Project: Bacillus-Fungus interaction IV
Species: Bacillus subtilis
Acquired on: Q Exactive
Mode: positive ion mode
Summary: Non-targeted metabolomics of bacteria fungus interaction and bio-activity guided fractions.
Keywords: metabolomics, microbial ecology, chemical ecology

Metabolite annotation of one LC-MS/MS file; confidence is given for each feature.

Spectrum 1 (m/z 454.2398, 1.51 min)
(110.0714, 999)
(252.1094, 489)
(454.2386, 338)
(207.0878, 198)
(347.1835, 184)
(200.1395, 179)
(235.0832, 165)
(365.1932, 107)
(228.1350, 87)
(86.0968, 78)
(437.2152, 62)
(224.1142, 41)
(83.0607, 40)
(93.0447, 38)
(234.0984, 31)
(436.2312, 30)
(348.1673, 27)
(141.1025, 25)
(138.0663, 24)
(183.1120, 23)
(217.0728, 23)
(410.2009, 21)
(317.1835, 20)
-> The ion is C19H32N7O6+. Class: Polypeptides.
Peak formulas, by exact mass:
- 83.0607 C4H7N2+
- 86.0968 C5H12N+
- 110.0714 C5H8N3+
- 200.1395 C9H18N3O2+
- 207.0878 C9H11N4O2+
- 228.1350 C10H18N3O3+
- 235.0832 C10H11N4O3+
- 252.1094 C10H14N5O3+
- 347.1835 C16H23N6O3+
- 365.1932 C16H25N6O4+ (loss of C3H7NO2)
- 437.2152 C19H29N6O6+ (loss of NH3)
- 454.2386 C19H32N7O6+ (precursor)

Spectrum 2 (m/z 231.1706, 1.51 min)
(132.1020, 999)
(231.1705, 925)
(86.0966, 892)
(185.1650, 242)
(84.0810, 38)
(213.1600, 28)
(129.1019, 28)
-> The ion is C11H23N2O3+. Class: Carboxylic acids and derivatives.
Peak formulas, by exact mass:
- 86.0966 C5H12N+
- 132.1020 C6H14NO2+ (loss of C5H9NO)
- 185.1650 C10H21N2O+ (loss of CH2O2)
- 231.1705 C11H23N2O3+ (precursor)

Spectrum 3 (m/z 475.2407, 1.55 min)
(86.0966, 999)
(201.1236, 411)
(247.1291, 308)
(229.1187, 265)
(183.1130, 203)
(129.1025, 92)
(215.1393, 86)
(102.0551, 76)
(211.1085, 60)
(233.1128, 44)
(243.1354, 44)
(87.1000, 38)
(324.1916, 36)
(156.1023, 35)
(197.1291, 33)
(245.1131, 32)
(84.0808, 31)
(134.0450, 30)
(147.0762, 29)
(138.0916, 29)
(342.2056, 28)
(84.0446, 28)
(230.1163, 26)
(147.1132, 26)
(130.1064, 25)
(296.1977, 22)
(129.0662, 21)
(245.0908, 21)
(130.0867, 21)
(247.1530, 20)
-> Ion C20H35N4O9+, likely [M+H]+ of C20H34N4O9; structure open. Class: Polypeptides.
Peak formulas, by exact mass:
- 86.0966 C5H12N+
- 102.0551 C4H8NO2+
- 129.1025 C6H13N2O+
- 183.1130 C9H15N2O2+
- 201.1236 C9H17N2O3+
- 211.1085 C10H15N2O3+
- 215.1393 C10H19N2O3+
- 229.1187 C10H17N2O4+
- 233.1128 C9H17N2O5+
- 243.1354 C11H19N2O4+
- 247.1291 C10H19N2O5+

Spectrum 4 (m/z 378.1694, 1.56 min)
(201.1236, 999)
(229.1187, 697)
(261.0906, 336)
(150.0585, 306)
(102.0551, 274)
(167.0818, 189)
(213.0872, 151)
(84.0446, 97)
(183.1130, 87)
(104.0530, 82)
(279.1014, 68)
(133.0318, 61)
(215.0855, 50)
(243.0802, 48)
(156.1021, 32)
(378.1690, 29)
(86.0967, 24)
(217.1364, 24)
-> Ion C15H28N3O6S+, likely [M+H]+ of C15H27N3O6S; structure open. Class: Polypeptides.
Peak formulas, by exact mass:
- 84.0446 C4H6NO+
- 102.0551 C4H8NO2+
- 104.0530 C4H10NS+
- 133.0318 C5H9O2S+
- 150.0585 C5H12NO2S+
- 167.0818 C8H11N2O2+
- 183.1130 C9H15N2O2+
- 201.1236 C9H17N2O3+
- 213.0872 C9H13N2O4+
- 215.0855 C9H15N2O2S+
- 229.1187 C10H17N2O4+
- 243.0802 C10H15N2O3S+
- 261.0906 C10H17N2O4S+
- 279.1014 C10H19N2O5S+ (loss of C5H9NO)
- 378.1690 C15H28N3O6S+ (precursor)
Possible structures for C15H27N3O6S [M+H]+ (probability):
- Val-Glu-Met, CSCCC(NC(=O)C(CCC(=O)O)NC(=O)C(N)C(C)C)C(=O)O: 0.44
- Glu-Val-Met, CSCCC(NC(=O)C(NC(=O)C(N)CCC(=O)O)C(C)C)C(=O)O: 0.03
- something else: 0.53

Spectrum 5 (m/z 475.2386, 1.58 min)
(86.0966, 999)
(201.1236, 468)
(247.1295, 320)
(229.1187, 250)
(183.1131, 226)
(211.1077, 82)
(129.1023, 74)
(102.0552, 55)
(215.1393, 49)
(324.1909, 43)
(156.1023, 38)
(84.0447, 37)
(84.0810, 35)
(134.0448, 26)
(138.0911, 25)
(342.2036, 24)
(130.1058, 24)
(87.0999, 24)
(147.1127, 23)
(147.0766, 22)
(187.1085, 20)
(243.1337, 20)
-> Ion C20H35N4O9+, likely [M+H]+ of C20H34N4O9; structure open. Class: Polypeptides.
Peak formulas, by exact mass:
- 86.0966 C5H12N+
- 102.0552 C4H8NO2+
- 129.1023 C6H13N2O+
- 183.1131 C9H15N2O2+
- 201.1236 C9H17N2O3+
- 211.1077 C10H15N2O3+
- 215.1393 C10H19N2O3+
- 229.1187 C10H17N2O4+
- 247.1295 C10H19N2O5+
- 324.1909 C16H26N3O4+

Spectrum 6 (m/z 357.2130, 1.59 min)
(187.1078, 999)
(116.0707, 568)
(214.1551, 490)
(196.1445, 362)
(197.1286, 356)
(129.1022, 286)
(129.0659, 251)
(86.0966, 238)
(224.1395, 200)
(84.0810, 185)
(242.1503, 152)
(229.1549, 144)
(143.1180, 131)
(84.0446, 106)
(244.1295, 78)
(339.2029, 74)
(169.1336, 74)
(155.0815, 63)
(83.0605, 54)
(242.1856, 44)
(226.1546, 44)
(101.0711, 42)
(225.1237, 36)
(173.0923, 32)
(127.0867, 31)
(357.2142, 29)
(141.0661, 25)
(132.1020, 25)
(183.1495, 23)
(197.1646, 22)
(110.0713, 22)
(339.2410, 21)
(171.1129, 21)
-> Ion C16H29N4O5+, likely [M+H]+ of C16H28N4O5; structure open.
Peak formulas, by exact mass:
- 83.0605 C4H7N2+
- 84.0446 C4H6NO+
- 84.0810 C5H10N+
- 86.0966 C5H12N+
- 101.0711 C4H9N2O+
- 116.0707 C5H10NO2+
- 129.0659 C5H9N2O2+
- 129.1022 C6H13N2O+
- 143.1180 C7H15N2O+
- 155.0815 C7H11N2O2+
- 169.1336 C9H17N2O+
- 187.1078 C8H15N2O3+
- 196.1445 C10H18N3O+
- 197.1286 C10H17N2O2+
- 214.1551 C10H20N3O2+
- 224.1395 C11H18N3O2+
- 226.1546 C11H20N3O2+
- 229.1549 C11H21N2O3+
- 242.1503 C11H20N3O3+
- 242.1856 C12H24N3O2+
- 244.1295 C10H18N3O4+
- 339.2029 C16H27N4O4+ (loss of H2O)
- 357.2142 C16H29N4O5+ (precursor)

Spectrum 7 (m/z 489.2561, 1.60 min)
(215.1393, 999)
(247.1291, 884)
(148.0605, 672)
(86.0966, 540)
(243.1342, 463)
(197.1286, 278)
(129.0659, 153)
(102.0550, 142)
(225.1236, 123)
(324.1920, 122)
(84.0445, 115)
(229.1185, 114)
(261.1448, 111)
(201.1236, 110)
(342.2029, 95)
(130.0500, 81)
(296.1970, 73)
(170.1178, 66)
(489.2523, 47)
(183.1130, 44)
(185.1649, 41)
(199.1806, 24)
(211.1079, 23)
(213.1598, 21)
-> Ion C21H37N4O9+, likely [M+H]+ of C21H36N4O9; structure open. Class: Polypeptides.
Peak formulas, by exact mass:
- 84.0445 C4H6NO+
- 86.0966 C5H12N+
- 102.0550 C4H8NO2+
- 129.0659 C5H9N2O2+
- 130.0500 C5H8NO3+
- 148.0605 C5H10NO4+
- 170.1178 C9H16NO2+
- 183.1130 C9H15N2O2+
- 185.1649 C10H21N2O+
- 197.1286 C10H17N2O2+
- 201.1236 C9H17N2O3+
- 215.1393 C10H19N2O3+
- 225.1236 C11H17N2O3+
- 229.1185 C10H17N2O4+
- 243.1342 C11H19N2O4+
- 247.1291 C10H19N2O5+
- 261.1448 C11H21N2O5+
- 296.1970 C15H26N3O3+
- 324.1920 C16H26N3O4+
- 342.2029 C16H28N3O5+
- 489.2523 C21H37N4O9+ (precursor)

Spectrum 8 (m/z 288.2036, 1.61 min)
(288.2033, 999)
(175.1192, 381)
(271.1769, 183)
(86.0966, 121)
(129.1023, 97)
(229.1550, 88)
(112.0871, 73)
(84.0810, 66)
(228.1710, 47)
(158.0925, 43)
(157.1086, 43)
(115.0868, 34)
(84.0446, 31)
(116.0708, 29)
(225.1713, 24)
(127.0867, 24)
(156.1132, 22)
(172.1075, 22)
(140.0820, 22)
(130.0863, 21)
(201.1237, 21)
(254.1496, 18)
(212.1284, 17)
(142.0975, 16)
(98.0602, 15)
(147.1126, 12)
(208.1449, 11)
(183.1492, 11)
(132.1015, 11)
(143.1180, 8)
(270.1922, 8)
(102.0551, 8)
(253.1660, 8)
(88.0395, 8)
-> [M+H]+ of C12H25N5O3. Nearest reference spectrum isoleucylarginine, CCC(C)C(N)C(=O)NC(CCCN=C(N)N)C(=O)O; the fit is partial, so an isomer is as likely. Compound class: Organic acids and derivatives / Carboxylic acids and derivatives.
Peak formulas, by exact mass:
- 84.0446 C4H6NO+
- 84.0810 C5H10N+
- 86.0966 C5H12N+
- 98.0602 C5H8NO+
- 112.0871 C5H10N3+
- 115.0868 C5H11N2O+
- 116.0708 C5H10NO2+
- 129.1023 C6H13N2O+
- 130.0863 C6H12NO2+
- 132.1015 C6H14NO2+
- 143.1180 C7H15N2O+
- 147.1126 C6H15N2O2+
- 156.1132 C7H14N3O+
- 157.1086 C6H13N4O+
- 158.0925 C6H12N3O2+
- 175.1192 C6H15N4O2+
- 183.1492 C10H19N2O+
- 228.1710 C11H22N3O2+ (loss of CH4N2O)
- 229.1550 C11H21N2O3+ (loss of CH5N3)
- 253.1660 C12H21N4O2+ (loss of H2O + NH3)
- 270.1922 C12H24N5O2+ (loss of H2O)
- 271.1769 C12H23N4O3+ (loss of NH3)
- 288.2033 C12H26N5O3+ (precursor)

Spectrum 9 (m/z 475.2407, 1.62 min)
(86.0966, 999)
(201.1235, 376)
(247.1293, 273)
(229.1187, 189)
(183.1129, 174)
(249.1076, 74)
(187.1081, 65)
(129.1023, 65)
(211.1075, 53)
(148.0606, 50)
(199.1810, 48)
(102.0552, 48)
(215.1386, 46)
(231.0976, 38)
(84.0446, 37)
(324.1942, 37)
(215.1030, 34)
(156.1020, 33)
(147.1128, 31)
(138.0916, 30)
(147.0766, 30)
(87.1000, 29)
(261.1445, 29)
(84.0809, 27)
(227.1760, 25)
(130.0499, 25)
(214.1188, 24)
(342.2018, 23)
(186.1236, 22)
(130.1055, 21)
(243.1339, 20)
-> Ion C20H35N4O9+, likely [M+H]+ of C20H34N4O9; structure open. Class: Polypeptides.
Peak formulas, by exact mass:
- 86.0966 C5H12N+
- 102.0552 C4H8NO2+
- 129.1023 C6H13N2O+
- 148.0606 C5H10NO4+
- 183.1129 C9H15N2O2+
- 187.1081 C8H15N2O3+
- 199.1810 C11H23N2O+
- 201.1235 C9H17N2O3+
- 211.1075 C10H15N2O3+
- 215.1386 C10H19N2O3+
- 229.1187 C10H17N2O4+
- 247.1293 C10H19N2O5+
- 249.1076 C9H17N2O6+

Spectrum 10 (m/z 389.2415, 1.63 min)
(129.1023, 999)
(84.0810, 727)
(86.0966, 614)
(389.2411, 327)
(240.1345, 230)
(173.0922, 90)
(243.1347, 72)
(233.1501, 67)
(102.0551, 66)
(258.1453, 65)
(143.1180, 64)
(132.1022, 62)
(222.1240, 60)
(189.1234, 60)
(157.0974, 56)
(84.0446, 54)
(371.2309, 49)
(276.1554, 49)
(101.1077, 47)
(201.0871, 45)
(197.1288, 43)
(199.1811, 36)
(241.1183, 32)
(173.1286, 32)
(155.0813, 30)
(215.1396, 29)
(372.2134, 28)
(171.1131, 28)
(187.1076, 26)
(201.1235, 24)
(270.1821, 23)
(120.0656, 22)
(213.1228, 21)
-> Ion C17H33N4O6+, likely [M+H]+ of C17H32N4O6; structure open. Class: Polypeptides.
Peak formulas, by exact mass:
- 84.0446 C4H6NO+
- 84.0810 C5H10N+
- 86.0966 C5H12N+
- 101.1077 C5H13N2+
- 102.0551 C4H8NO2+
- 129.1023 C6H13N2O+
- 132.1022 C6H14NO2+
- 143.1180 C7H15N2O+
- 157.0974 C7H13N2O2+
- 173.0922 C7H13N2O3+
- 189.1234 C8H17N2O3+
- 197.1288 C10H17N2O2+
- 201.0871 C8H13N2O4+
- 233.1501 C10H21N2O4+
- 240.1345 C11H18N3O3+
- 243.1347 C11H19N2O4+
- 258.1453 C11H20N3O4+
- 276.1554 C11H22N3O5+
- 371.2309 C17H31N4O5+ (loss of H2O)
- 389.2411 C17H33N4O6+ (precursor)
Possible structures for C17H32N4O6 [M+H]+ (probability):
- Glu-Lys-Leu, CC(C)CC(NC(=O)C(CCCCN)NC(=O)C(N)CCC(=O)O)C(=O)O: 0.15
- Glu-Lys-Ile, CCC(C)C(NC(=O)C(CCCCN)NC(=O)C(N)CCC(=O)O)C(=O)O: 0.05
- something else: 0.80

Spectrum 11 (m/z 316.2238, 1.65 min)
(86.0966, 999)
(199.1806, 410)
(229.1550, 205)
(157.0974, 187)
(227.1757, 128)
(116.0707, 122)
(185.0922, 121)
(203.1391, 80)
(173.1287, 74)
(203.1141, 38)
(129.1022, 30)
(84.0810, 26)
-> Ion C15H30N3O4+, likely [M+H]+ of C15H29N3O4; structure open.
Peak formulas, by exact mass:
- 86.0966 C5H12N+
- 116.0707 C5H10NO2+
- 157.0974 C7H13N2O2+
- 173.1287 C8H17N2O2+
- 185.0922 C8H13N2O3+
- 199.1806 C11H23N2O+
- 203.1391 C9H19N2O3+
- 227.1757 C12H23N2O2+ (loss of C3H7NO2)
- 229.1550 C11H21N2O3+ (loss of C4H9NO)

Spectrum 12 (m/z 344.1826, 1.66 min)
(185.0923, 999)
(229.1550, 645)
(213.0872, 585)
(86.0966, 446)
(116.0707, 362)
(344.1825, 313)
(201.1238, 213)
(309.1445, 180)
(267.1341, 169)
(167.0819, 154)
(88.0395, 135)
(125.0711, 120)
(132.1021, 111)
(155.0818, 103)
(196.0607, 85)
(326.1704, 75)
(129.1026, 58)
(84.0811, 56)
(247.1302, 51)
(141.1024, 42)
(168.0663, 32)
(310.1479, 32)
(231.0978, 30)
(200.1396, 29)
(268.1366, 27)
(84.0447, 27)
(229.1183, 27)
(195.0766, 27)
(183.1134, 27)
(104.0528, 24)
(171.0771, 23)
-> Ion C15H26N3O6+, likely [M+H]+ of C15H25N3O6; structure open.
Peak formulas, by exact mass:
- 84.0811 C5H10N+
- 86.0966 C5H12N+
- 88.0395 C3H6NO2+
- 116.0707 C5H10NO2+
- 125.0711 C6H9N2O+
- 129.1026 C6H13N2O+
- 132.1021 C6H14NO2+
- 141.1024 C7H13N2O+
- 155.0818 C7H11N2O2+
- 167.0819 C8H11N2O2+
- 185.0923 C8H13N2O3+
- 196.0607 C9H10NO4+
- 201.1238 C9H17N2O3+
- 213.0872 C9H13N2O4+
- 229.1550 C11H21N2O3+
- 247.1302 C10H19N2O5+ (loss of C5H7NO)
- 267.1341 C13H19N2O4+ (loss of C2H7NO2)
- 309.1445 C15H21N2O5+ (loss of H2O + NH3)
- 326.1704 C15H24N3O5+ (loss of H2O)
- 344.1825 C15H26N3O6+ (precursor)
